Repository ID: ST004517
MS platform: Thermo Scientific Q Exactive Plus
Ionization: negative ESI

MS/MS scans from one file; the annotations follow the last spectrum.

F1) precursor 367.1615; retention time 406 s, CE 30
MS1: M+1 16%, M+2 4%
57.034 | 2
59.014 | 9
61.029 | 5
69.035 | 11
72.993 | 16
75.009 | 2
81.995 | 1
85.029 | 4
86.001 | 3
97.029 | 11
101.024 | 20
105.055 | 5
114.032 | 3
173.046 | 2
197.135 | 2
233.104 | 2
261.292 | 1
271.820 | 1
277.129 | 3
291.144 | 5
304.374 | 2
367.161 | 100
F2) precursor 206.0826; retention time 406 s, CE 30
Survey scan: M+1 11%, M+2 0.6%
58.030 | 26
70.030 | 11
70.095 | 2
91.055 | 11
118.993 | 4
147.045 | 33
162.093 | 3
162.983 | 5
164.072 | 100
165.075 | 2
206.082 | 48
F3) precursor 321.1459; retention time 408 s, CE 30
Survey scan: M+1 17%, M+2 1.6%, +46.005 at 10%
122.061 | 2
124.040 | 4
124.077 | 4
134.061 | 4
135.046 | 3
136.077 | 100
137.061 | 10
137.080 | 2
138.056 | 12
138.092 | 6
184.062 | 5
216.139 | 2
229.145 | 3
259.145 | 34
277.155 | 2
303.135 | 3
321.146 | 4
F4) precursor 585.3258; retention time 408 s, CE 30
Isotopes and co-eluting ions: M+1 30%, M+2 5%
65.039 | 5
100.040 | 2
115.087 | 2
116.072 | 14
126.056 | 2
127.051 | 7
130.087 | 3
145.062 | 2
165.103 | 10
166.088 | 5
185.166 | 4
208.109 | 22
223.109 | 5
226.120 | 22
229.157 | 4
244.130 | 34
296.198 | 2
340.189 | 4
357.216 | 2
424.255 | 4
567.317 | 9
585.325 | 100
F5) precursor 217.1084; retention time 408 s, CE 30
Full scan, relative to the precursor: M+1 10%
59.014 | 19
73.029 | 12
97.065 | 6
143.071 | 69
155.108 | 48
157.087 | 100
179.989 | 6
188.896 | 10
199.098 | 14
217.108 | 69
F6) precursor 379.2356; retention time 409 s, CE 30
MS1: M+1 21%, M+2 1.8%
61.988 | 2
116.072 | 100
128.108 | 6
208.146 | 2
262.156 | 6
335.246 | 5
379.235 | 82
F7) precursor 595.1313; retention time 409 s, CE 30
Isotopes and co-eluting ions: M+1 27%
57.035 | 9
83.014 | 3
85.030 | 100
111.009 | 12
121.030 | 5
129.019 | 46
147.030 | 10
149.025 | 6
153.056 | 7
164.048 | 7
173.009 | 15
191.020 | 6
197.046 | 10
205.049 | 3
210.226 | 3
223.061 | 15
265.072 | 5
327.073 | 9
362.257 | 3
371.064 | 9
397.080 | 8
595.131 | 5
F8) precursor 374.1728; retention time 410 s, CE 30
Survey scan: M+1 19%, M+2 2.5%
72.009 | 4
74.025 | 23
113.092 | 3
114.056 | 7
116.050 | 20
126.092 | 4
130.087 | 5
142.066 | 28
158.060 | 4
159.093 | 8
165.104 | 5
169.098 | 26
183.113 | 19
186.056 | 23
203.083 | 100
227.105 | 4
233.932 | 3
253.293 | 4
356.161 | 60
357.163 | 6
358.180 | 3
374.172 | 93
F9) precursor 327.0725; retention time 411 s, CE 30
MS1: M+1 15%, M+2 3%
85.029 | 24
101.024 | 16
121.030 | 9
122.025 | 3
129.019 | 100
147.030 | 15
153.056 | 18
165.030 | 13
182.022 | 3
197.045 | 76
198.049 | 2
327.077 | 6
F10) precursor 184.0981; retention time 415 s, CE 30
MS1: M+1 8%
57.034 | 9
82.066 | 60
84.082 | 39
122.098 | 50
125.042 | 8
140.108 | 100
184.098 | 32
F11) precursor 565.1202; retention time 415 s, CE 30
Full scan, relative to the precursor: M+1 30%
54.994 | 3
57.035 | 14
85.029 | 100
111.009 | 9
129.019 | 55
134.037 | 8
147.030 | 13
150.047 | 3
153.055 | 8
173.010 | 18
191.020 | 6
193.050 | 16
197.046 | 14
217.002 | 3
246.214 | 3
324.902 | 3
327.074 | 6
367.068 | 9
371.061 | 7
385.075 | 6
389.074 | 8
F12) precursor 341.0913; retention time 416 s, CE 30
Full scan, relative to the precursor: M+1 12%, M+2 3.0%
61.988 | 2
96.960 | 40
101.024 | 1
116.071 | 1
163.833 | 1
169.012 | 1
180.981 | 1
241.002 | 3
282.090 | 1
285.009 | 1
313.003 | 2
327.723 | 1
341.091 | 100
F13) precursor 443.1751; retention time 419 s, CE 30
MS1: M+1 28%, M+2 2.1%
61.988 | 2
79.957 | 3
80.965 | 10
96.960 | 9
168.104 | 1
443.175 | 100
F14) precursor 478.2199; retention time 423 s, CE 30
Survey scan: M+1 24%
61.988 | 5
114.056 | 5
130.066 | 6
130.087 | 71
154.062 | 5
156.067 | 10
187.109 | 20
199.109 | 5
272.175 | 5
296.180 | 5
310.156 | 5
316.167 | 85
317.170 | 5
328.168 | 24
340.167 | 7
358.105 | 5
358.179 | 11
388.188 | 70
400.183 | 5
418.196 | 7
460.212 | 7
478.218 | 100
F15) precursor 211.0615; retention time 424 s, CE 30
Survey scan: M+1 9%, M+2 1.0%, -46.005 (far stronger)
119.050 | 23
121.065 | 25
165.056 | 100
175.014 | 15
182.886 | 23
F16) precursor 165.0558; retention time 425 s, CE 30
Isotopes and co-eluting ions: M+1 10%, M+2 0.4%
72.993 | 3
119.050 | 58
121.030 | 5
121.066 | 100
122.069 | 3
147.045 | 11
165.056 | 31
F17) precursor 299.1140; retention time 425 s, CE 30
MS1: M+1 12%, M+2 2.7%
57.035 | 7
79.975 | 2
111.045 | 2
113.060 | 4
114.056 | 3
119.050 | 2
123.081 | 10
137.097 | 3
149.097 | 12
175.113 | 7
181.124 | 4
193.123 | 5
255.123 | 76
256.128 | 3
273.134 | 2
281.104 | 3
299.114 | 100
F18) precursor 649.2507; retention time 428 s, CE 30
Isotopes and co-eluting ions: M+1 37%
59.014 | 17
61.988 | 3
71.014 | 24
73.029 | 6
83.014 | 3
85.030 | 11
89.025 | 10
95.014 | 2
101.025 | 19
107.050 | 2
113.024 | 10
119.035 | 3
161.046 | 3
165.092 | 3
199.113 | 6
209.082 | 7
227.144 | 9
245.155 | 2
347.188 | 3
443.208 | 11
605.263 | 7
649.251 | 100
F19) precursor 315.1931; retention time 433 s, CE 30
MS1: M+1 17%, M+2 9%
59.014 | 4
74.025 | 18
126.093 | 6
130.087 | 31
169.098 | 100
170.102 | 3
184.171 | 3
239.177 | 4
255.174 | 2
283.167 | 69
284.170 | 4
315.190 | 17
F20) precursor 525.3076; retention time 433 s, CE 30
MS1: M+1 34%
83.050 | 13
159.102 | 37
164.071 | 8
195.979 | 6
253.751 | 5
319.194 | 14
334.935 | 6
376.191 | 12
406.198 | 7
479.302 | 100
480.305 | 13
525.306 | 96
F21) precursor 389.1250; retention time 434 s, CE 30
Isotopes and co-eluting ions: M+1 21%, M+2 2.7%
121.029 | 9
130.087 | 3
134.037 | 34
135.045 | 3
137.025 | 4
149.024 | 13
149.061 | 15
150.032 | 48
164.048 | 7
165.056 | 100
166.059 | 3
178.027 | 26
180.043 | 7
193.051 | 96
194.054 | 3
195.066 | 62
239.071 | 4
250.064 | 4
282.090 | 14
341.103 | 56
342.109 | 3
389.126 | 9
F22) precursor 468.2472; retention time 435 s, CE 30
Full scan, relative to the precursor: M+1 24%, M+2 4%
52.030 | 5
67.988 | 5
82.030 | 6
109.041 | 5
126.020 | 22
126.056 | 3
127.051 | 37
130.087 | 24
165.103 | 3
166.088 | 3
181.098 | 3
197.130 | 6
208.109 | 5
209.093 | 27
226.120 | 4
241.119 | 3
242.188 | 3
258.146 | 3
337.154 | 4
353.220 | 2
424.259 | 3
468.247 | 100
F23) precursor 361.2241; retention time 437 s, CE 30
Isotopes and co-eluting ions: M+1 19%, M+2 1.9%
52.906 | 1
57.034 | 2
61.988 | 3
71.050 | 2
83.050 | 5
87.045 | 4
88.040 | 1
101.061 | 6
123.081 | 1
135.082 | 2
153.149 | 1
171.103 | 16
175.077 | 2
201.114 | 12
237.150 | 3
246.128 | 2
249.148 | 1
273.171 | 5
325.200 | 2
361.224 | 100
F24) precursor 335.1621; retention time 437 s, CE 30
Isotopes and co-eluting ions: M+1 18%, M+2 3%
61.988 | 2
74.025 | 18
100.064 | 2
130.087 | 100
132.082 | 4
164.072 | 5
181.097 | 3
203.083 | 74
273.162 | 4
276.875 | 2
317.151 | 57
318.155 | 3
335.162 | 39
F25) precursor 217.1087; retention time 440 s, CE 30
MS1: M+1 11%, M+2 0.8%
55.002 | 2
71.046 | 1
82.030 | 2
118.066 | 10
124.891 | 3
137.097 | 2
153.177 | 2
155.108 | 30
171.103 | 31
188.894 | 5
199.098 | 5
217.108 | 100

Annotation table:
F1 (367.1615): Ion formula C15H27O10-; adduct and structure open.
Annotated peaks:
  57.034: C3H5O-
  59.014: C2H3O2-
  61.029: C2H5O2-
  69.035: C4H5O-
  72.993: C2HO3-
  75.009: C2H3O3-
  85.029: C4H5O2-
  97.029: C5H5O2-
  101.024: C4H5O3-
  105.055: C4H9O3-
  173.046: C7H9O5-
  233.104: C10H17O6-
  277.129: C12H21O7- loss of C3H6O3
  291.144: C13H23O7- loss of C2H4O3
  367.161: C15H27O10- (precursor)
F2 (206.0826): [M-H]-, C11H13NO3, OC(=O)C(Cc1ccccc1)NC(C)=O, N-acetylphenylalanine [level 2]. Compound class: Organic acids and derivatives / Carboxylic acids and derivatives.
Annotated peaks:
  58.030: C2H4NO-
  70.030: C3H4NO-
  91.055: C7H7- (*Cc1ccccc1)
  147.045: C9H7O2- (*C(Cc1ccccc1)C(=O)O)
  162.093: C10H12NO- loss of CO2
  164.072: C9H10NO2- loss of C2H2O
  206.082: C11H12NO3- (precursor)
F3 (321.1459): Ion C16H21N2O5-, likely [M-H]- of C16H22N2O5; structure open.
Annotated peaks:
  124.077: C7H10NO-
  136.077: C8H10NO-
  137.061: C8H9O2-
  138.056: C7H8NO2-
  138.092: C8H12NO-
  184.062: C8H10NO4-
  259.145: C15H19N2O2- loss of CH2O3
  321.146: C16H21N2O5- (precursor)
F4 (585.3258): Ion C26H45N6O9-, likely [M-H]- of C26H46N6O9; structure open. Likely class: Carboxylic acids and derivatives.
Annotated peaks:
  65.039: C5H5-
  100.040: C4H6NO2-
  115.087: C5H11N2O-
  116.072: C5H10NO2-
  126.056: C6H8NO2-
  127.051: C5H7N2O2-
  130.087: C6H12NO2-
  145.062: C5H9N2O3-
  165.103: C9H13N2O-
  166.088: C9H12NO2-
  185.166: C10H21N2O-
  208.109: C10H14N3O2-
  223.109: C11H15N2O3-
  226.120: C10H16N3O3-
  229.157: C11H21N2O3-
  244.130: C10H18N3O4-
  296.198: C15H26N3O3-
  340.189: C16H26N3O5-
  424.255: C19H38NO9-
  567.317: C26H43N6O8- loss of H2O
  585.325: C26H45N6O9- (precursor)
F5 (217.1084): Ion formula C10H17O5-; adduct and structure open.
Annotated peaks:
  59.014: C2H3O2-
  73.029: C3H5O2-
  97.065: C6H9O-
  143.071: C7H11O3- loss of C3H6O2
  155.108: C9H15O2- loss of CH2O3
  157.087: C8H13O3- loss of C2H4O2
  199.098: C10H15O4- loss of H2O
  217.108: C10H17O5- (precursor)
F6 (379.2356): Ion formula probably C19H31N4O4-.
Annotated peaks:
  116.072: C5H10NO2-
  128.108: C7H14NO-
  262.156: C14H20N3O2-
  335.246: C18H31N4O2- loss of CO2
  379.235: C19H31N4O4- (precursor)
F7 (595.1313): Ion C26H27O16-, likely [M-H]- of C26H28O16; structure open. Likely class: Organooxygen compounds.
Ranked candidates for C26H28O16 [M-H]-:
  12% COc1cc(C=CC(=O)OC(C(=O)O)C(O)C(O)C(OC(=O)c2cc(OC)c(O)c(OC)c2)C(=O)O)cc(OC)c1O (in silico)
  88% none of these
Annotated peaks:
  57.035: C3H5O-
  85.030: C4H5O2-
  111.009: C5H3O3-
  121.030: C7H5O2-
  129.019: C5H5O4-
  147.030: C5H7O5-
  149.025: C8H5O3-
  153.056: C8H9O3-
  173.009: C6H5O6-
  191.020: C6H7O7-
  197.046: C9H9O5-
  223.061: C11H11O5-
  265.072: C13H13O6-
  327.073: C14H15O9-
  595.131: C26H27O16- (precursor)
F8 (374.1728): Ion C19H24N3O5-, likely [M-H]- of C19H25N3O5; structure open. Likely class: Carboxylic acids and derivatives.
Annotated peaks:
  72.009: C2H2NO2-
  74.025: C2H4NO2-
  114.056: C5H8NO2-
  116.050: C8H6N-
  130.087: C6H12NO2-
  142.066: C10H8N-
  159.093: C10H11N2-
  165.104: C9H13N2O-
  169.098: C8H13N2O2-
  183.113: C9H15N2O2-
  186.056: C11H8NO2-
  203.083: C11H11N2O2-
  356.161: C19H22N3O4- loss of H2O
  374.172: C19H24N3O5- (precursor)
F9 (327.0725): Ion formula C14H15O9-; adduct and structure open.
Annotated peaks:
  85.029: C4H5O2-
  101.024: C4H5O3-
  121.030: C7H5O2-
  129.019: C5H5O4-
  147.030: C5H7O5-
  153.056: C8H9O3-
  197.045: C9H9O5-
F10 (184.0981): Ion C9H14NO3-, likely [M-H]- of C9H15NO3; structure open.
Ranked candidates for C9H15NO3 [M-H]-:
  19% 6-methyl-3-(2-methylpropyl)morpholine-2,5-dione, CC(C)CC1NC(=O)C(C)OC1=O
  17% 4-methyl-2-(prop-2-enoylamino)pentanoic acid, C=CC(=O)NC(CC(C)C)C(=O)O
  8% CC(C)CC1=NOC(C)(C(=O)O)C1
  4% 5-acetyl-4-butyl-1,3-oxazolidin-2-one, CCCCC1NC(=O)OC1C(C)=O
  4% 3-butyl-5-methyl-4H-1,2-oxazole-5-carboxylic acid, CCCCC1=NOC(C)(C(=O)O)C1
  48% none of these
Annotated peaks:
  57.034: C3H5O-
  82.066: C5H8N-
  84.082: C5H10N-
  122.098: C8H12N- loss of CH2O3
  140.108: C8H14NO- loss of CO2
  184.098: C9H14NO3- (precursor)
F11 (565.1202): Ion C25H25O15-, likely [M-H]- of C25H26O15; structure open. Likely class: Organooxygen compounds.
Ranked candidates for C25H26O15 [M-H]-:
  9% COc1cc(C=CC(=O)OC(C(=O)O)C(O)C(O)C(OC(=O)c2cc(OC)c(O)c(OC)c2)C(=O)O)ccc1O (in silico)
  4% COc1cc(C=CC(=O)OC(C(O)C(=O)O)C(O)C(OC(=O)c2cc(OC)c(O)c(OC)c2)C(=O)O)ccc1O (in silico)
  3% COc1cc(C=CC(=O)OC(C(OC(=O)c2cc(OC)c(O)c(OC)c2)C(=O)O)C(O)C(O)C(=O)O)ccc1O (in silico)
  84% none of these
Annotated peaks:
  57.035: C3H5O-
  85.029: C4H5O2-
  111.009: C5H3O3-
  129.019: C5H5O4-
  147.030: C5H7O5-
  153.055: C8H9O3-
  173.010: C6H5O6-
  191.020: C6H7O7-
  193.050: C10H9O4-
  197.046: C9H9O5-
  367.068: C16H15O10-
  371.061: C15H15O11-
F12 (341.0913): Ion C12H21O9S-, likely [M-H]- of C12H22O9S; structure open.
Annotated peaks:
  96.960: HO4S-
  241.002: C6H9O8S-
  341.091: C12H21O9S- (precursor)
F13 (443.1751): Ion formula C21H31O8S-; adduct and structure open. Likely class: Steroids and steroid derivatives.
Annotated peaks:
  80.965: HO3S-
  96.960: HO4S-
  443.175: C21H31O8S- (precursor)
F14 (478.2199): Ion C23H32N3O8-, likely [M-H]- of C23H33N3O8; structure open. Likely class: Carboxylic acids and derivatives.
Annotated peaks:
  114.056: C5H8NO2-
  130.066: C9H8N-
  130.087: C6H12NO2-
  154.062: C6H8N3O2-
  156.067: C7H10NO3-
  187.109: C8H15N2O3-
  199.109: C9H15N2O3-
  310.156: C18H20N3O2-
  316.167: C17H22N3O3-
  328.168: C20H24O4-•
  340.167: C19H22N3O3-
  358.179: C21H26O5-•
  388.188: C20H26N3O5- loss of C3H6O3
  478.218: C23H32N3O8- (precursor)
F15 (211.0615): Ion formula C10H11O5-; adduct and structure open. Likely class: Phenylpropanoic acids.
Annotated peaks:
  119.050: C8H7O- loss of C2H4O4
  121.065: C8H9O- loss of C2H2O4
  165.056: C9H9O3- loss of CH2O2
F16 (165.0558): Ion formula C9H9O3-; adduct and structure open.
Annotated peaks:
  119.050: C8H7O- loss of CH2O2
  121.030: C7H5O2- loss of C2H4O
  121.066: C8H9O- loss of CO2
  147.045: C9H7O2- loss of H2O
  165.056: C9H9O3- (precursor)
F17 (299.1140): Ion C14H19O7-, likely [M-H]- of C14H20O7; structure open.
Annotated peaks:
  57.035: C3H5O-
  113.060: C6H9O2-
  123.081: C8H11O-
  149.097: C10H13O-
  175.113: C12H15O-
  181.124: C11H17O2-
  193.123: C12H17O2-
  255.123: C13H19O5- loss of CO2
  299.114: C14H19O7- (precursor)
F18 (649.2507): Ion formula C32H41O14-; adduct and structure open.
Annotated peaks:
  59.014: C2H3O2-
  71.014: C3H3O2-
  73.029: C3H5O2-
  83.014: C4H3O2-
  85.030: C4H5O2-
  89.025: C3H5O3-
  95.014: C5H3O2-
  101.025: C4H5O3-
  107.050: C7H7O-
  113.024: C5H5O3-
  119.035: C4H7O4-
  161.046: C6H9O5-
  165.092: C10H13O2-
  199.113: C14H15O-
  209.082: C11H13O4-
  227.144: C16H19O-
  245.155: C16H21O2-
  443.208: C25H31O7-
  649.251: C32H41O14- (precursor)
F19 (315.1931): Ion C15H27N2O5-, likely [M-H]- of C15H28N2O5; structure open.
Annotated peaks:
  74.025: C2H4NO2-
  126.093: C7H12NO-
  130.087: C6H12NO2-
  169.098: C8H13N2O2-
  283.167: C14H23N2O4- loss of CH4O
  315.190: C15H27N2O5- (precursor)
F20 (525.3076): Ion formula C28H45O9-; adduct and structure open. Likely class: Steroids and steroid derivatives.
Annotated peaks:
  83.050: C5H7O-
  159.102: C8H15O3-
  479.302: C27H43O7- loss of CH2O2
  525.306: C28H45O9- (precursor)
F21 (389.1250): Level 3: related to the [M-H]- ion of 3-methoxy-4-[2-methoxy-4-(1,2,3-trihydroxypropyl)phenoxy]benzoic acid, COc1cc(C(=O)O)ccc1Oc1ccc(C(O)C(O)CO)cc1OC, with +C2H2 (+26.0157 Da). (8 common, 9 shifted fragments) Ion C20H21O8-, neutral C20H22O8. Suggests C2H2 more (two carbons and a double bond).
Annotated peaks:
  121.029: C7H5O2-
  134.037: C8H6O2-•
  135.045: C8H7O2-
  149.024: C8H5O3-
  149.061: C9H9O2-
  150.032: C8H6O3-•
  165.056: C9H9O3-
  178.027: C9H6O4-•
  193.051: C10H9O4-
  195.066: C10H11O4-
  239.071: C15H11O3-
  282.090: C17H14O4-•
  341.103: C19H17O6- loss of CH4O2
  389.126: C20H21O8- (precursor)
F22 (468.2472): Ion C21H34N5O7-, likely [M-H]- of C21H35N5O7; structure open. Likely class: Polypeptides.
Annotated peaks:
  82.030: C4H4NO-
  109.041: C5H5N2O-
  126.020: C5H4NO3-
  126.056: C6H8NO2-
  127.051: C5H7N2O2-
  130.087: C6H12NO2-
  165.103: C9H13N2O-
  166.088: C9H12NO2-
  181.098: C9H13N2O2-
  197.130: C10H17N2O2-
  208.109: C10H14N3O2-
  209.093: C10H13N2O3-
  226.120: C10H16N3O3-
  241.119: C11H17N2O4-
  242.188: C12H24N3O2-
  258.146: C11H20N3O4-
  337.154: C18H19N5O2-•
  353.220: C17H29N4O4-
  468.247: C21H34N5O7- (precursor)
F23 (361.2241): Ion formula C18H33O7-; adduct and structure open.
Annotated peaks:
  57.034: C3H5O-
  71.050: C4H7O-
  83.050: C5H7O-
  87.045: C4H7O2-
  101.061: C5H9O2-
  123.081: C8H11O-
  135.082: C9H11O-
  171.103: C9H15O3-
  201.114: C10H17O4-
  273.171: C14H25O5- loss of C4H8O2
  361.224: C18H33O7- (precursor)
F24 (335.1621): Ion C17H23N2O5-, likely [M-H]- of C17H24N2O5; structure open. Likely class: Carboxylic acids and derivatives.
Ranked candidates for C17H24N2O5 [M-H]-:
  24% CC(C)CC(NC(=O)C(Cc1ccccc1)NCC(=O)O)C(=O)O
  76% none of these
Annotated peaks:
  74.025: C2H4NO2-
  130.087: C6H12NO2-
  132.082: C9H10N-
  164.072: C9H10NO2-
  203.083: C11H11N2O2-
  317.151: C17H21N2O4- loss of H2O
  335.162: C17H23N2O5- (precursor)
F25 (217.1087): Ion formula C10H17O5-; adduct and structure open.
Annotated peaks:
  137.097: C9H13O- loss of CH4O4
  155.108: C9H15O2- loss of CH2O3
  171.103: C9H15O3- loss of CH2O2
  199.098: C10H15O4- loss of H2O
  217.108: C10H17O5- (precursor)
